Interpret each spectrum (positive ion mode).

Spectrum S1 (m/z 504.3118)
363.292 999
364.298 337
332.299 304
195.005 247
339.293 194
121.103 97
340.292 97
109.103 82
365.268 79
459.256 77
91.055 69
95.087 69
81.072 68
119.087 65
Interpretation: Fragments are those of a lysophosphatidylethanolamine. Mass fits LPE 20:3, C25H46NO7P, as [M+H]+. Double-bond position and branching are not determined. tR 395 s.
Annotated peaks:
m/z 81.072 C6H9+
m/z 91.055 C7H7+
m/z 95.087 C7H11+
m/z 109.103 C8H13+
m/z 119.087 C9H11+
m/z 121.103 C9H13+
m/z 195.005 C5H8O6P+
m/z 332.299 C22H38NO+
m/z 339.293 C21H39O3+
m/z 363.292 C23H39O3+
m/z 365.268 C22H37O4+
m/z 459.256 C23H40O7P+ (C2H7N lost)

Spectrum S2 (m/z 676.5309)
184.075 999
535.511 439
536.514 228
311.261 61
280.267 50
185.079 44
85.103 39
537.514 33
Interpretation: Ion formula C37H75NO7P+; adduct and structure open. Class: Glycerophospholipids. Estimated probability 1.00. tR 505 s.
Annotated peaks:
m/z 184.075 C5H15NO4P+
m/z 280.267 C18H34NO+
m/z 311.261 C19H35O3+
m/z 535.511 C35H67O3+

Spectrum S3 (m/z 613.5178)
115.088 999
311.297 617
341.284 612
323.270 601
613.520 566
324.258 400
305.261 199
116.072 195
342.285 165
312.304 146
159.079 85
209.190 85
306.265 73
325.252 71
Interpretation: Likely formula C35H68N2O6 ([M+H]+, ion C35H69N2O6+). Class: Carboxylic acids and derivatives. Estimated probability 0.93. tR 505 s.
Annotated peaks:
m/z 115.088 C5H11N2O+
m/z 116.072 C5H10NO2+
m/z 159.079 C6H11N2O3+
m/z 209.190 C14H25O+
m/z 305.261 C19H33N2O+
m/z 311.297 C20H39O2+
m/z 323.270 C19H35N2O2+
m/z 341.284 C19H37N2O3+
m/z 613.520 C35H69N2O6+ precursor
Ranked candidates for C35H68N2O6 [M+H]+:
CCCCCCCCCCCCCC(O)CC(=O)OC(CCCCCCCCCCC)CC(=O)NC(CCCN)C(=O)O (in silico) (0.20)
not listed (0.80)

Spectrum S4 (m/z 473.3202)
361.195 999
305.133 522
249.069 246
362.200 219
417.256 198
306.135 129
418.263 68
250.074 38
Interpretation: Likely formula C29H45O3P ([M+H]+, ion C29H46O3P+). Class: Benzene and substituted derivatives. Estimated probability 0.94. tR 550 s.
Annotated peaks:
m/z 249.069 C13H14O3P+
m/z 305.133 C17H22O3P+
m/z 361.195 C21H30O3P+
m/z 417.256 C25H38O3P+ (C4H8 lost)
Ranked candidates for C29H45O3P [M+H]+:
CC(C)(C)c1ccc(OP(C)(=O)Oc2ccc(C(C)(C)C)cc2C(C)(C)C)c(C(C)(C)C)c1 (0.25)
bis(2,4-ditert-butylphenyl) methyl phosphite, COP(Oc1ccc(C(C)(C)C)cc1C(C)(C)C)Oc1ccc(C(C)(C)C)cc1C(C)(C)C (0.14)
Cc1cc(C(C)(C)C)c(OP(O)Oc2ccc(C(C)(C)C)cc2C(C)(C)C)c(C(C)(C)C)c1 (0.11)
not listed (0.50)

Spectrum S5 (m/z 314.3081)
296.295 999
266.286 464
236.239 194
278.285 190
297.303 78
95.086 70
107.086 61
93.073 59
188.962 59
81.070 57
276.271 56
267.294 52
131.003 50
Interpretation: Likely formula C19H39NO2 ([M+H]+, ion C19H40NO2+). Estimated probability 0.93. tR 385 s.
Annotated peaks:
m/z 81.070 C6H9+
m/z 95.086 C7H11+
m/z 107.086 C8H11+
m/z 236.239 C16H30N+ (C3H10O2 lost)
m/z 266.286 C18H36N+ (CH4O2 lost)
m/z 278.285 C19H36N+ (2 H2O lost)
m/z 296.295 C19H38NO+ (H2O lost)

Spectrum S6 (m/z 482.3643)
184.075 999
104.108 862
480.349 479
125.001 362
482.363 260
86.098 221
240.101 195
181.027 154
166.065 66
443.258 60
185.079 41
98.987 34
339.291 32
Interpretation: Tentative: LPC O-16:0 (C24H52NO6P, [M+H]+). Compound class: ether lysophosphatidylcholine. tR 412 s.
Annotated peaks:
m/z 86.098 C5H12N+
m/z 104.108 C5H14NO+
m/z 125.001 C2H6O4P+
m/z 184.075 C5H15NO4P+
m/z 482.363 C24H53NO6P+ precursor

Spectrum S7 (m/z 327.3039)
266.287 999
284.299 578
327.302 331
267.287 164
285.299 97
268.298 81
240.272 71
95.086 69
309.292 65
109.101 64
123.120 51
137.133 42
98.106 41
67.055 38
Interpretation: Ion formula C19H39N2O2+; adduct and structure open. Estimated probability 0.99. tR 416 s.
Annotated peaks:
m/z 95.086 C7H11+
m/z 109.101 C8H13+
m/z 137.133 C10H17+
m/z 240.272 C16H34N+ (C3H5NO2 lost)
m/z 266.287 C18H36N+ (CH3NO2 lost)
m/z 284.299 C18H38NO+ (HNCO lost)
m/z 309.292 C19H37N2O+ (H2O lost)
m/z 327.302 C19H39N2O2+ precursor

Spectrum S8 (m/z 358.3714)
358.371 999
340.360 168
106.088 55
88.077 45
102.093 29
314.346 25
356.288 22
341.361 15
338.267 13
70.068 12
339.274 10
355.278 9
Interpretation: Ion formula C22H48NO2+; adduct and structure open. Estimated probability 1.00. tR 424 s.
Annotated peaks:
m/z 314.346 C20H44NO+ (C2H4O lost)
m/z 340.360 C22H46NO+ (H2O lost)
m/z 358.371 C22H48NO2+ precursor

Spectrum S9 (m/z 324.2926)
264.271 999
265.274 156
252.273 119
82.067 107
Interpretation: Ion formula C20H38NO2+; adduct and structure open. Class: Sphingolipids. Estimated probability 1.00. tR 427 s.
Annotated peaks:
m/z 82.067 C5H8N+
m/z 252.273 C17H34N+ (C3H4O2 lost)
m/z 264.271 C18H34N+ (C2H4O2 lost)

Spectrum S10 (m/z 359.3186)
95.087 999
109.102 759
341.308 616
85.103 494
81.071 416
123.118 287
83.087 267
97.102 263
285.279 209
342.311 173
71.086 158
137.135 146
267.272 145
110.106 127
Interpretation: [M+H]+ of C21H42O4. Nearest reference: MG 18:0; the fit is partial. Compound class: monoacylglycerol. tR 514 s.
Annotated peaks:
m/z 71.086 C5H11+
m/z 81.071 C6H9+
m/z 83.087 C6H11+
m/z 95.087 C7H11+
m/z 97.102 C7H13+
m/z 109.102 C8H13+
m/z 123.118 C9H15+
m/z 137.135 C10H17+
m/z 267.272 C18H35O+ (C3H8O3 lost)
m/z 285.279 C18H37O2+ (C3H6O2 lost)
m/z 341.308 C21H41O3+ (H2O lost)

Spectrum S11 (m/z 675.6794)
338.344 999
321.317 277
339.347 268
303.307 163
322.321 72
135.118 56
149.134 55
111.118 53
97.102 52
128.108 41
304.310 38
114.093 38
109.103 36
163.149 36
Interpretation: Ion formula C44H87N2O2+; adduct and structure open. Class: Fatty Acyls. Estimated probability 0.99. tR 553 s.
Annotated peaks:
m/z 97.102 C7H13+
m/z 111.118 C8H15+
m/z 128.108 C7H14NO+
m/z 135.118 C10H15+
m/z 149.134 C11H17+
m/z 303.307 C22H39+
m/z 321.317 C22H41O+
m/z 338.344 C22H44NO+

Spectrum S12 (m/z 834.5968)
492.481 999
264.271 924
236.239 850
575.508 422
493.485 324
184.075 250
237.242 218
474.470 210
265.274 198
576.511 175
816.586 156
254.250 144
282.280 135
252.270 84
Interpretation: Likely formula C44H83NO13 ([M+H]+, ion C44H84NO13+). Class: Sphingolipids. Estimated probability 0.97. tR 535 s.
Annotated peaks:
m/z 236.239 C16H30N+
m/z 252.270 C17H34N+
m/z 254.250 C16H32NO+
m/z 264.271 C18H34N+
m/z 282.280 C18H36NO+
m/z 474.470 C32H60NO+
m/z 492.481 C32H62NO2+
m/z 575.508 C37H67O4+
m/z 816.586 C44H82NO12+ (H2O lost)

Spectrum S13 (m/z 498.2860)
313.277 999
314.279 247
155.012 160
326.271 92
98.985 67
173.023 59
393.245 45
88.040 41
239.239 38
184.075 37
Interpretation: Ion formula C22H45NO9P+; adduct and structure open. Class: Glycerophospholipids. Estimated probability 1.00. tR 389 s.
Annotated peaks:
m/z 88.040 C3H6NO2+
m/z 98.985 H4O4P+
m/z 155.012 C3H8O5P+
m/z 173.023 C3H10O6P+
m/z 313.277 C19H37O3+
m/z 326.271 C19H36NO3+
m/z 393.245 C19H38O6P+

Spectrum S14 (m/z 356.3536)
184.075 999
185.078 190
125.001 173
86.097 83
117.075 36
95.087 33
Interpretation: Unassigned. tR 532 s.

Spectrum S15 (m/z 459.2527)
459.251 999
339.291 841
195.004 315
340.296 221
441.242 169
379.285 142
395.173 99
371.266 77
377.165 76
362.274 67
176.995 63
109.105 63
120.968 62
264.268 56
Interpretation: Likely formula C21H41O7P ([M+Na]+, ion C21H41NaO7P+). Class: Glycerophospholipids. Estimated probability 0.96. tR 432 s.
Annotated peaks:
m/z 195.004 C3H9NaO6P+
m/z 339.291 C19H40NaO3+
m/z 379.285 C21H40NaO4+ (HPO3 lost)
m/z 441.242 C21H39NaO6P+ (H2O lost)
m/z 459.251 C21H41NaO7P+ precursor

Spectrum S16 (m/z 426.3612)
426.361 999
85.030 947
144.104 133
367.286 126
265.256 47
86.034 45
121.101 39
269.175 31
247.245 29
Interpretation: CAR 18:1, C25H47NO4, [M+H]+ (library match). Double-bond position and branching are not determined. Belongs to acylcarnitine. tR 415 s.
Annotated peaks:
m/z 85.030 C4H5O2+
m/z 144.104 C7H14NO2+
m/z 247.245 C18H31+
m/z 265.256 C18H33O+
m/z 269.175 C15H25O4+
m/z 367.286 C22H39O4+ (C3H9N lost)
m/z 426.361 C25H48NO4+ precursor

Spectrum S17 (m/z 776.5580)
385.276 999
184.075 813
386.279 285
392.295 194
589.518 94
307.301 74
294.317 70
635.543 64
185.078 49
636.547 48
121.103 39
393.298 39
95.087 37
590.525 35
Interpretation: Ion formula C45H79NO7P+; adduct and structure open. Class: Glycerophospholipids. Estimated probability 1.00. tR 557 s.
Annotated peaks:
m/z 184.075 C5H15NO4P+
m/z 294.317 C20H40N+
m/z 307.301 C21H39O+

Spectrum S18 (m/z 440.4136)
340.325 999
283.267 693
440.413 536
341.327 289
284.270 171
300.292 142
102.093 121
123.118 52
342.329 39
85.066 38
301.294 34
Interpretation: Likely formula C27H53NO3 ([M+H]+, ion C27H54NO3+). Class: Fatty Acyls. Estimated probability 0.97. tR 426 s.
Annotated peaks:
m/z 102.093 C5H12NO+
m/z 123.118 C9H15+
m/z 283.267 C18H35O2+
m/z 300.292 C18H38NO2+
m/z 340.325 C21H42NO2+
m/z 440.413 C27H54NO3+ precursor
Ranked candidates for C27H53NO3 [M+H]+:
CCCCCCCCCCCCCCCC(=O)OCCN1C(C)(C)CC(O)CC1(C)C (in silico) (0.21)
not listed (0.79)

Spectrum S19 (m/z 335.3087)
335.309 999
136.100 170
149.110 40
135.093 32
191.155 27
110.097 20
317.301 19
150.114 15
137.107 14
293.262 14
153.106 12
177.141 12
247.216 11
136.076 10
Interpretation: Ion formula C21H39N2O+; adduct and structure open. Estimated probability 0.98. tR 420 s.
Annotated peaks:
m/z 110.097 C7H12N+
m/z 135.093 C8H11N2+
m/z 136.076 C8H10NO+
m/z 137.107 C8H13N2+
m/z 177.141 C11H17N2+
m/z 191.155 C12H19N2+
m/z 293.262 C18H33N2O+ (C3H6 lost)
m/z 335.309 C21H39N2O+ precursor

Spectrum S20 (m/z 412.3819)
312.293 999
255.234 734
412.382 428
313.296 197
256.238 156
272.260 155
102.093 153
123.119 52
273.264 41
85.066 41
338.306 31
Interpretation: Likely formula C25H49NO3 ([M+H]+, ion C25H50NO3+). Class: Fatty Acyls. Estimated probability 0.92. tR 395 s.
Annotated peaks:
m/z 85.066 C5H9O+
m/z 102.093 C5H12NO+
m/z 255.234 C16H31O2+
m/z 272.260 C16H34NO2+
m/z 312.293 C19H38NO2+
m/z 412.382 C25H50NO3+ precursor
Ranked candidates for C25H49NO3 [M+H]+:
CCCCCCCCCCCCCC(=O)OCCN1C(C)(C)CC(O)CC1(C)C (in silico) (0.20)
not listed (0.80)

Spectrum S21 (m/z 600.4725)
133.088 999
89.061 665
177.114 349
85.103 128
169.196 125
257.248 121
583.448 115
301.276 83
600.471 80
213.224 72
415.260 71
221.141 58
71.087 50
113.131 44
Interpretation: Polidocanol, C30H62O10, [M+NH4]+, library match (level 2). SMILES CCCCCCCCCCCCOCCOCCOCCOCCOCCOCCOCCOCCOCCO Chain isomers are possible. Compound class: Organic oxygen compounds / Organooxygen compounds. tR 441 s.
Annotated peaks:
m/z 71.087 C5H11+
m/z 85.103 C6H13+
m/z 89.061 C4H9O2+
m/z 133.088 C6H13O3+
m/z 169.196 C12H25+
m/z 177.114 C8H17O4+
m/z 213.224 C14H29O+
m/z 221.141 C10H21O5+
m/z 257.248 C16H33O2+
m/z 301.276 C18H37O3+
m/z 600.471 C30H66NO10+ precursor

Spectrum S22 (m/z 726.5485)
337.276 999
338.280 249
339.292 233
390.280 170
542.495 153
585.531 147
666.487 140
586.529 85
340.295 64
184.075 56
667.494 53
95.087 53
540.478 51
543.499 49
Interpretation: Ion formula C41H77NO7P+; adduct and structure open. Class: Glycerophospholipids. Estimated probability 0.98. tR 491 s.
Annotated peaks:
m/z 95.087 C7H11+
m/z 184.075 C5H15NO4P+
m/z 337.276 C21H37O3+
m/z 339.292 C21H39O3+
m/z 542.495 C36H64NO2+
m/z 585.531 C39H69O3+
m/z 666.487 C38H69NO6P+ (C3H8O lost)

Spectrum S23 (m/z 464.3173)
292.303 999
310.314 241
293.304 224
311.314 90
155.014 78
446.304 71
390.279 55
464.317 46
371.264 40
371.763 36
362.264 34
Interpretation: LPE O-18:2, C23H46NO6P, [M+H]+ (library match). The chain is known only by its carbons and double bonds. Compound class: ether lysophosphatidylethanolamine. tR 412 s.
Annotated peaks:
m/z 292.303 C20H38N+
m/z 310.314 C20H40NO+
m/z 390.279 C20H41NO4P+ (C3H6O2 lost)
m/z 446.304 C23H45NO5P+ (H2O lost)
m/z 464.317 C23H47NO6P+ precursor

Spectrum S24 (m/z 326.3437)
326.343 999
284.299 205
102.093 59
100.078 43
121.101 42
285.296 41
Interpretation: Ion formula C21H44NO+; adduct and structure open. Estimated probability 0.98. tR 548 s.
Annotated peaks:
m/z 100.078 C5H10NO+
m/z 102.093 C5H12NO+
m/z 121.101 C9H13+
m/z 284.299 C18H38NO+ (C3H6 lost)
m/z 326.343 C21H44NO+ precursor
Ranked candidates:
N-propan-2-yloctadecanamide, CCCCCCCCCCCCCCCCCC(=O)NC(C)C as [M+H]+ (0.12)
16-methyl-N-propan-2-ylheptadecanamide, CC(C)CCCCCCCCCCCCCCC(=O)NC(C)C as [M+H]+ (0.09)
4-hexadecyl-4-methylmorpholin-4-ium, CCCCCCCCCCCCCCCC[N+]1(C)CCOCC1 as [M]+ (0.08)
N-propyloctadecanamide, CCCCCCCCCCCCCCCCCC(=O)NCCC as [M+H]+ (0.08)
16-methyl-N-propylheptadecanamide, CCCNC(=O)CCCCCCCCCCCCCCC(C)C as [M+H]+ (0.06)
not listed (0.57)

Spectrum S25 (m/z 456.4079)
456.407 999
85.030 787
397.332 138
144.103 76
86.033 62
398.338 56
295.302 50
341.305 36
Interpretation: Fragments are those of a acylcarnitine. Mass fits CAR 20:0, C27H53NO4, as [M+H]+. Branching and the place of the chain on the backbone are not determined. tR 470 s.
Annotated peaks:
m/z 85.030 C4H5O2+
m/z 144.103 C7H14NO2+
m/z 295.302 C20H39O+
m/z 341.305 C21H41O3+
m/z 397.332 C24H45O4+ (C3H9N lost)
m/z 456.407 C27H54NO4+ precursor

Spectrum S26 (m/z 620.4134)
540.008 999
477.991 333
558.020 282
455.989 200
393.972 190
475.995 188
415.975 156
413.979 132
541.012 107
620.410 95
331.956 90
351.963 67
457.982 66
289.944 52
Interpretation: No confident match or formula. tR 541 s.

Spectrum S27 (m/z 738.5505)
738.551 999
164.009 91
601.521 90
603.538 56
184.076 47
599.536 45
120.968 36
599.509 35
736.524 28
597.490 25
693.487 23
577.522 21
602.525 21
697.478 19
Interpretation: Lipid: PC O-34:5 (C42H76NO7P, [M+H]+). tR 579 s.
Annotated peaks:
m/z 577.522 C37H69O4+
m/z 599.509 C39H67O4+
m/z 601.521 C39H69O4+
m/z 603.538 C39H71O4+
m/z 693.487 C40H70O7P+ (C2H7N lost)
m/z 738.551 C42H77NO7P+ precursor

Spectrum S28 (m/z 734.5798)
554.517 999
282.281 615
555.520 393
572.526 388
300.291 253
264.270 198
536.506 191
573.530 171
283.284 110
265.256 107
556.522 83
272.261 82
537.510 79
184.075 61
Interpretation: Likely formula C40H79NO10 ([M+H]+, ion C40H80NO10+). Class: Sphingolipids. Estimated probability 0.97. tR 558 s.
Annotated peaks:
m/z 264.270 C18H34N+
m/z 265.256 C18H33O+
m/z 272.261 C16H34NO2+
m/z 282.281 C18H36NO+
m/z 300.291 C18H38NO2+
m/z 536.506 C34H66NO3+
m/z 554.517 C34H68NO4+
m/z 572.526 C34H70NO5+

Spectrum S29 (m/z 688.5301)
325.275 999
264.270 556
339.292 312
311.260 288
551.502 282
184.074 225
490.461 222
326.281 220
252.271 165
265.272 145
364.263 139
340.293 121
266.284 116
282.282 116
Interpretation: Ion formula C38H75NO7P+; adduct and structure open. Class: Glycerophospholipids. Estimated probability 0.93. tR 545 s.
Annotated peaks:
m/z 184.074 C5H15NO4P+
m/z 252.271 C17H34N+
m/z 264.270 C18H34N+
m/z 266.284 C18H36N+
m/z 282.282 C18H36NO+
m/z 311.260 C19H35O3+
m/z 325.275 C20H37O3+
m/z 339.292 C21H39O3+

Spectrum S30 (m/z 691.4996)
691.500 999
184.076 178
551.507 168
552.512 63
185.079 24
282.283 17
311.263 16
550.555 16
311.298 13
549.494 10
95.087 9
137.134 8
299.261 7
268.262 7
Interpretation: Unknown. tR 499 s.

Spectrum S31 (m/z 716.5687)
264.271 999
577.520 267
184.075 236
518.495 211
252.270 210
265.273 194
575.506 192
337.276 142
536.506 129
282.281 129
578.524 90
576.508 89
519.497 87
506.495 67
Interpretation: Level 3: C40H77NO9 | [M+H]+ | HexCer 34:1;O3 or isomer. Sum composition; the individual chains are not resolved. Belongs to hexosylceramide. tR 579 s.
Annotated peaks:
m/z 252.270 C17H34N+
m/z 264.271 C18H34N+
m/z 282.281 C18H36NO+
m/z 506.495 C33H64NO2+
m/z 536.506 C34H66NO3+

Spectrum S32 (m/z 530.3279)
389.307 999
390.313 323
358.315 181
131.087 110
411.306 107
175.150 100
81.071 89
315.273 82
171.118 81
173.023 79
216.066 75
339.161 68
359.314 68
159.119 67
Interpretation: lysophosphatidylethanolamine; LPE 22:4; C27H48NO7P; [M+H]+. Double-bond position and branching are not determined. tR 408 s.
Annotated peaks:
m/z 81.071 C6H9+
m/z 131.087 C10H11+
m/z 159.119 C12H15+
m/z 171.118 C13H15+
m/z 173.023 C3H10O6P+
m/z 175.150 C13H19+
m/z 315.273 C22H35O+
m/z 339.161 C14H28O7P+
m/z 358.315 C24H40NO+
m/z 389.307 C25H41O3+
m/z 411.306 C24H44O3P+

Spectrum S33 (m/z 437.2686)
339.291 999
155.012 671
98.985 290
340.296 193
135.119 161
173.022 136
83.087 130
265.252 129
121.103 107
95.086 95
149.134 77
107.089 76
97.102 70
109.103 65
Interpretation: LPA 18:1, C21H41O7P, [M+H]+ (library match). The chain is known only by its carbons and double bonds. Class: lysophosphatidic acid. tR 433 s.
Annotated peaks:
m/z 83.087 C6H11+
m/z 95.086 C7H11+
m/z 97.102 C7H13+
m/z 98.985 H4O4P+
m/z 121.103 C9H13+
m/z 135.119 C10H15+
m/z 149.134 C11H17+
m/z 155.012 C3H8O5P+
m/z 173.022 C3H10O6P+
m/z 265.252 C18H33O+
m/z 339.291 C21H39O3+ (H3PO4 lost)

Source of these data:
Source: Homo sapiens
MS platform: maXis
Preparation in this study: Saliva extracted with standard methanol extraction; C18 reversed-phase UHPLC, Bruker maXis Impact, positive mode LC-MS/MS, 12 min gradient.
Study design: Saliva from ten healthy volunteers was collected at nine time points over a day, with some time points taken before and after tooth brushing. The study profiles saliva metabolite variation over time and with brushing.
Sample metadata: extract: methanol; time: time point 1; treatment: before tooth brushing; material: saliva
Title: SEED - Saliva Metabolomics
Tags: SEED, Saliva
MassIVE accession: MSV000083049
